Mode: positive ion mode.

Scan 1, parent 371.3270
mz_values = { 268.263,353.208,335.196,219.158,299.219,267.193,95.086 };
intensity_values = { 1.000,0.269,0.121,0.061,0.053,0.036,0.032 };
Ion formula C21H43N2O3+; adduct and structure open. (p = 0.99). It comes off at 9.6 min.
Fragment ions: 268.263 = C17H34NO+

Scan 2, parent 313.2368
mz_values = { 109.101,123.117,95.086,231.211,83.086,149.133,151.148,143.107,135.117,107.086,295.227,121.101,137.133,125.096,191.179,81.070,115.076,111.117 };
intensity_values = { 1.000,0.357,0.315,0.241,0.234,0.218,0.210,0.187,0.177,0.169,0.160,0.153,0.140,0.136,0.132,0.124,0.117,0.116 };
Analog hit: Nephrosteranic acid | CCCCCCCCCCCC1OC(=O)C(C)C1C(=O)O | [M+H]+ | delta +14.0157 | +CH2. Ion C18H33O4+, neutral C18H32O4. The link is tentative. It comes off at 9.7 min.
Fragment ions: 295.227 = C18H31O3+ (loss of H2O); 231.211 = C17H27+ (loss of CH6O4); 191.179 = C14H23+; 151.148 = C11H19+; 149.133 = C11H17+; 137.133 = C10H17+; 135.117 = C10H15+; 125.096 = C8H13O+; 123.117 = C9H15+; 121.101 = C9H13+; 111.117 = C8H15+; 109.101 = C8H13+; 107.086 = C8H11+; 95.086 = C7H11+; 83.086 = C6H11+; 81.070 = C6H9+

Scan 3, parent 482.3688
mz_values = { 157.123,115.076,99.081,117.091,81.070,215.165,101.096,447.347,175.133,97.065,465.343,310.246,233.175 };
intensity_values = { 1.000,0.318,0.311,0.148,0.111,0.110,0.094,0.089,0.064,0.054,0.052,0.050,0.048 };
Likely formula C24H48O8 ([M+NH4]+, ion C24H52NO8+). (p = 0.92). It comes off at 9.7 min.
Fragment ions: 465.343 = C24H49O8+ (loss of NH3); 233.175 = C12H25O4+; 215.165 = C12H23O3+; 175.133 = C9H19O3+; 157.123 = C9H17O2+; 117.091 = C6H13O2+; 115.076 = C6H11O2+; 101.096 = C6H13O+; 99.081 = C6H11O+; 97.065 = C6H9O+; 81.070 = C6H9+

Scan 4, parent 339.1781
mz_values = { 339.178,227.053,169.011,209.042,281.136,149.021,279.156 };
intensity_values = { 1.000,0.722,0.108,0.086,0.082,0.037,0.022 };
Likely formula C16H28O6 ([M+Na]+, ion C16H28NaO6+). (p = 0.93). It comes off at 9.8 min.
Fragment ions: 339.178 = precursor; 281.136 = C13H22NaO5+ (loss of C3H6O); 227.053 = C8H12NaO6+; 209.042 = C8H10NaO5+; 169.011 = C5H6NaO5+; 149.021 = C6H6NaO3+

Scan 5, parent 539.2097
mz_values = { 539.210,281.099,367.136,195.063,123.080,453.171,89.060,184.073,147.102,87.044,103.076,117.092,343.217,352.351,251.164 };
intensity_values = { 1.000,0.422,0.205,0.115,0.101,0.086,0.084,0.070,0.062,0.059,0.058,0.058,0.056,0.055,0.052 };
Ion formula C24H36NaO12+; adduct and structure open. (p = 1.00). It comes off at 9.8 min.
Fragment ions: 539.210 = precursor; 367.136 = C16H24NaO8+; 281.099 = C12H18NaO6+; 251.164 = C15H23O3+; 195.063 = C8H12NaO4+; 184.073 = C9H12O4+•; 147.102 = C7H15O3+; 123.080 = C8H11O+; 117.092 = C6H13O2+; 103.076 = C5H11O2+; 89.060 = C4H9O2+; 87.044 = C4H7O2+

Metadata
Species: Pseudo-nitzschia delicatissima
Acquired on: Q-Exactive
This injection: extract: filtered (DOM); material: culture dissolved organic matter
Title: Pseudonitzschia Metabolomes
